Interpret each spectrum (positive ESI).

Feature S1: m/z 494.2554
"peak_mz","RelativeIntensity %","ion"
"126.0224","100","C2H8NO3S+"
"157.1021","32","C12H13+"
"195.1164","48","C15H15+"
"208.0625","91",""
"209.1330","49","C16H17+"
"223.1476","29","C17H19+"
"227.1416","26","C16H19O+"
"235.1465","28","C18H19+"
"315.2086","29","C24H27+ (C2H13NO6S lost)"
"333.2203","39","C24H29O+ (C2H11NO5S lost)"
"335.2316","19",""
"351.2270","22",""
"458.2334","19","C26H36NO4S+ (2 H2O lost)"
"476.2439","27",""
Annotation: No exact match. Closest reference: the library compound, CC(CCC(=O)NCCS(=O)(=O)O)C1C(O)CC2C3C(O)CC4CC(O)CCC4(C)C3CCC21C ([M+H-H2O]+ 498.2884), shifted by -4.0313 (-H4). That gives C26H40NO6S+. Treat the relationship as a lead only. tR 3.6 min.

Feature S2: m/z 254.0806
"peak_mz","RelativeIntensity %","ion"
"108.0166","5",""
"126.0210","6",""
"162.0547","11","C9H8NO2+ (C6H4O lost)"
"163.0582","4",""
"165.0667","4",""
"180.0796","12","C13H10N+ (C2H2O3 lost)"
"187.0709","5",""
"190.0532","6",""
"207.1234","5",""
"208.0179","5",""
"208.0740","100","C14H10NO+ (CH2O2 lost)"
"209.0785","21",""
"210.0960","10",""
"254.0845","7",""
Annotation: Likely formula C15H11NO3 ([M+H]+, ion C15H12NO3+). tR 3.8 min.

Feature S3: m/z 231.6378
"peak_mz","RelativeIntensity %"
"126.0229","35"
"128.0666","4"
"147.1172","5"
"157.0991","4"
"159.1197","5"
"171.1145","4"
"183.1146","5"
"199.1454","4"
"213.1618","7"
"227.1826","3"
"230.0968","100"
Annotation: No confident match or formula. tR 4.1 min.

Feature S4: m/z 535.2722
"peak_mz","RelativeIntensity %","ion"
"148.0063","48",""
"227.1413","14",""
"337.2495","44",""
"338.2522","10",""
"395.2533","34","C24H36NaO3+ (C3H8O4S lost)"
"413.2634","30","C24H38NaO4+ (C3H6O3S lost)"
"462.2648","100",""
"463.2681","31",""
"464.2603","13",""
"480.2719","13",""
"484.2458","50",""
"500.2096","15",""
"502.2555","50",""
"520.2735","29",""
Annotation: Composition C27H44NaO7S+; not identified further. Another ion of the same compound would help confirm this. tR 4.4 min.

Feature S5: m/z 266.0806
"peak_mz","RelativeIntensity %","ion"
"105.0341","5","C7H5O+ (C9H7NO2 lost)"
"131.0517","5",""
"133.0308","6",""
"147.0438","17","C9H7O2+ (C7H5NO lost)"
"178.0504","21","C9H8NO3+ (C7H4 lost)"
"196.0750","13","C13H10NO+ (C3H2O2 lost)"
"220.0772","7","C15H10NO+ (CH2O2 lost)"
"221.0801","5",""
"238.0854","11","C15H12NO2+ (CO lost)"
"239.0848","5",""
"248.0724","14","C16H10NO2+ (H2O lost)"
"249.0361","5",""
"249.0804","22",""
"266.0813","100","precursor"
Annotation: Composition C16H12NO3+; not identified further. tR 4.4 min.

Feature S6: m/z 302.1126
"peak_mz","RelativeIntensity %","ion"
"156.0463","5",""
"159.1197","3",""
"172.0371","3",""
"183.0558","31","C11H7N2O+ (C4H9NO3 lost)"
"184.0603","6",""
"186.0591","4",""
"210.0666","100","C12H8N3O+ (C3H8O3 lost)"
"211.0701","15",""
"242.0934","4",""
"270.0870","44","C14H12N3O3+ (CH4O lost)"
"271.0917","8",""
Annotation: Likely formula C15H15N3O4 ([M+H]+, ion C15H16N3O4+). tR 4.5 min.

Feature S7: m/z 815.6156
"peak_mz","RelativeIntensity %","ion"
"227.1446","4",""
"319.2404","6",""
"337.2520","26",""
"338.2517","7",""
"354.2776","100","C24H36NO+"
"355.2818","26",""
"356.2847","3",""
"372.2882","53","C24H38NO2+"
"373.2926","14",""
"390.2977","9",""
"408.3111","19","C24H42NO4+"
"409.3121","5",""
Annotation: Composition C48H83N2O8+; not identified further. tR 4.6 min.
Ranked candidates for C24H41NO4 [2M+H]+: CC(CCC(N)=O)C1CCC2C3C(O)CC4CC(O)CCC4(C)C3CC(O)C12C: 30% | not listed: 70%

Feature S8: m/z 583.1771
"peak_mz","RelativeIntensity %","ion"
"149.0239","12","C8H5O3+"
"245.0797","3",""
"303.0829","100",""
"304.0855","16",""
Annotation: Composition C28H32NaO12+; not identified further. Class: Benzene and substituted derivatives. tR 4.7 min.

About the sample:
Source given for the study: animalia
MS platform: maXis
Preparation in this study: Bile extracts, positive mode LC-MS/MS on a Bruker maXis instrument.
Material: bile
Method: positive mode LC-MS/MS, maXis
Data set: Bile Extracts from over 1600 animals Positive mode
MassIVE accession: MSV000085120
